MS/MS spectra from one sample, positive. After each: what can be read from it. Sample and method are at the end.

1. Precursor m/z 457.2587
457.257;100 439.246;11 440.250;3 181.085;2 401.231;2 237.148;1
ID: Ion formula probably C27H37O6+. (p = 0.89). Elutes at 10.1 min.
Peaks:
- m/z 181.085 C10H13O3+
- m/z 237.148 C14H21O3+
- m/z 401.231 C24H33O5+ (C3H4O lost)
- m/z 439.246 C27H35O5+ (H2O lost)
- m/z 457.257 precursor

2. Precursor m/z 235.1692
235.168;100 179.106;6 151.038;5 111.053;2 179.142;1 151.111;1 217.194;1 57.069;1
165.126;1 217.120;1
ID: C15H23O2+; most likely C15H22O2 as [M+H]+. No structure assigned. (p = 0.95). Elutes at 10.2 min.
Structure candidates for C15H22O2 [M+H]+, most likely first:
- 3,5-Ditert-butyl-4-hydroxybenzaldehyde, CC(C)(C)c1cc(C=O)cc(C(C)(C)C)c1O (0.21)
- none of these (0.79)
Peaks:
- m/z 57.069 C4H9+ (C11H14O2 lost)
- m/z 151.111 C10H15O+ (C5H8O lost)
- m/z 165.126 C11H17O+ (C4H6O lost)
- m/z 179.106 C11H15O2+ (C4H8 lost)
- m/z 179.142 C12H19O+ (C3H4O lost)
- m/z 235.168 precursor

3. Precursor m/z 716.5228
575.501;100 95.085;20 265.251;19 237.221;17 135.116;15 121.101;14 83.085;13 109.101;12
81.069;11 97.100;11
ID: The ion is C39H75NO8P+. Class: Glycerophospholipids. (p = 1.00). Elutes at 10.4 min.
Peaks:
- m/z 81.069 C6H9+
- m/z 83.085 C6H11+
- m/z 95.085 C7H11+
- m/z 97.100 C7H13+
- m/z 109.101 C8H13+
- m/z 121.101 C9H13+
- m/z 135.116 C10H15+
- m/z 237.221 C16H29O+
- m/z 265.251 C18H33O+
- m/z 575.501 C37H67O4+ (C2H8NO4P lost)

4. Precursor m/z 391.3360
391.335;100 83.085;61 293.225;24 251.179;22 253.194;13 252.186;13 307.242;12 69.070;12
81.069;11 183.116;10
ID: The ion is C29H43+. Class: Steroids and steroid derivatives. (p = 0.99). Elutes at 10.4 min.
Structure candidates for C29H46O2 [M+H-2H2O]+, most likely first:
- CCC(C=CC(C)C1CC=C2C3=C(CCC21C)C1(C)CCC(O)CC1(O)CC3)C(C)C (0.10)
- none of these (0.90)
Peaks:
- m/z 69.070 C5H9+
- m/z 81.069 C6H9+
- m/z 83.085 C6H11+
- m/z 183.116 C14H15+
- m/z 251.179 C19H23+ (C10H20 lost)
- m/z 252.186 C19H24+•
- m/z 253.194 C19H25+ (C10H18 lost)
- m/z 293.225 C22H29+ (C7H14 lost)
- m/z 307.242 C23H31+ (C6H12 lost)
- m/z 391.335 precursor

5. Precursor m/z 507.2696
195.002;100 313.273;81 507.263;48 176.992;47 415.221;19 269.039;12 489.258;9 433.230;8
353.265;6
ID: Lipid LPG 16:0 (C22H45O9P, [M+Na]+); chains and positions are not fixed. (p = 0.93). Elutes at 10.5 min.
Peaks:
- m/z 176.992 C3H7NaO5P+
- m/z 195.002 C3H9NaO6P+
- m/z 269.039 C6H15NaO8P+
- m/z 313.273 C19H37O3+ (C3H8NaO6P lost)
- m/z 353.265 C19H38NaO4+ (C3H7O5P lost)
- m/z 415.221 C19H37NaO6P+ (C3H8O3 lost)
- m/z 433.230 C19H39NaO7P+ (C3H6O2 lost)
- m/z 489.258 C22H43NaO8P+ (H2O lost)
- m/z 507.263 precursor

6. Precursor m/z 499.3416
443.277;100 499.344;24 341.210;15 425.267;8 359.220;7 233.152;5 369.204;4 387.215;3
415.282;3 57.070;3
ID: The ion is C31H47O5+. (p = 0.99). Elutes at 10.5 min.
Peaks:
- m/z 233.152 C15H21O2+
- m/z 341.210 C22H29O3+ (C9H18O2 lost)
- m/z 359.220 C22H31O4+ (C9H16O lost)
- m/z 425.267 C27H37O4+ (C4H10O lost)
- m/z 443.277 C27H39O5+ (C4H8 lost)
- m/z 499.344 precursor

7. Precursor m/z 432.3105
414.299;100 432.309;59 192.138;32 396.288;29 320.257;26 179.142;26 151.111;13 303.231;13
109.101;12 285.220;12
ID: The ion is C26H42NO4+. (p = 0.99). Elutes at 10.6 min.
Peaks:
- m/z 109.101 C8H13+
- m/z 151.111 C10H15O+
- m/z 179.142 C12H19O+
- m/z 192.138 C12H18NO+
- m/z 285.220 C20H29O+ (C6H13NO3 lost)
- m/z 303.231 C20H31O2+ (C6H11NO2 lost)
- m/z 320.257 C20H34NO2+ (C6H8O2 lost)
- m/z 396.288 C26H38NO2+ (2 H2O lost)
- m/z 414.299 C26H40NO3+ (H2O lost)
- m/z 432.309 precursor

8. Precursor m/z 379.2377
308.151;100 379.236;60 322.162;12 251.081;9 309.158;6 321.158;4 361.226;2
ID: C24H31N2O2+; most likely C24H30N2O2 as [M+H]+. No structure assigned. (p = 1.00). Elutes at 11.2 min.
Structure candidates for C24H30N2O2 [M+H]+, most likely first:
- 1,4-bis(pentylamino)anthracene-9,10-dione, CCCCCNc1ccc(NCCCCC)c2c1C(=O)c1ccccc1C2=O (0.48)
- 1,4-bis(3-methylbutylamino)anthracene-9,10-dione, CC(C)CCNc1ccc(NCCC(C)C)c2c1C(=O)c1ccccc1C2=O (0.05)
- 1,4-bis(2-methylbutylamino)anthracene-9,10-dione, CCC(C)CNc1ccc(NCC(C)CC)c2c1C(=O)c1ccccc1C2=O (0.04)
- 1,5-bis(pentylamino)anthracene-9,10-dione, CCCCCNc1cccc2c1C(=O)c1cccc(NCCCCC)c1C2=O (0.03)
- none of these (0.40)
Peaks:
- m/z 251.081 C15H11N2O2+ (C9H20 lost)
- m/z 308.151 C19H20N2O2+•
- m/z 309.158 C19H21N2O2+ (C5H10 lost)
- m/z 379.236 precursor

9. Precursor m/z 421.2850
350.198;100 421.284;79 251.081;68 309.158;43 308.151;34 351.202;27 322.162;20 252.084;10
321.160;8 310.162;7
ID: C27H37N2O2+; most likely C27H36N2O2 as [M+H]+. No structure assigned. (p = 1.00). Elutes at 11.8 min.
Structure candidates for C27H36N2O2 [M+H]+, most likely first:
- CCCCCCCCNc1ccc(NCCCCC)c2c1C(=O)c1ccccc1C2=O (in silico) (0.14)
- 1-(2-ethylhexylamino)-4-(pentylamino)anthracene-9,10-dione, CCCCCNc1ccc(NCC(CC)CCCC)c2c1C(=O)c1ccccc1C2=O (0.06)
- CCCCC(CC)CNc1ccc(NCCC(C)C)c2c1C(=O)c1ccccc1C2=O (0.04)
- none of these (0.76)
Peaks:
- m/z 251.081 C15H11N2O2+ (C12H26 lost)
- m/z 308.151 C19H20N2O2+•
- m/z 309.158 C19H21N2O2+ (C8H16 lost)
- m/z 350.198 C22H26N2O2+•
- m/z 421.284 precursor

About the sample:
Source given for the study: environmental samples
Mass spectrometer: LTQ Orbitrap Elite
Study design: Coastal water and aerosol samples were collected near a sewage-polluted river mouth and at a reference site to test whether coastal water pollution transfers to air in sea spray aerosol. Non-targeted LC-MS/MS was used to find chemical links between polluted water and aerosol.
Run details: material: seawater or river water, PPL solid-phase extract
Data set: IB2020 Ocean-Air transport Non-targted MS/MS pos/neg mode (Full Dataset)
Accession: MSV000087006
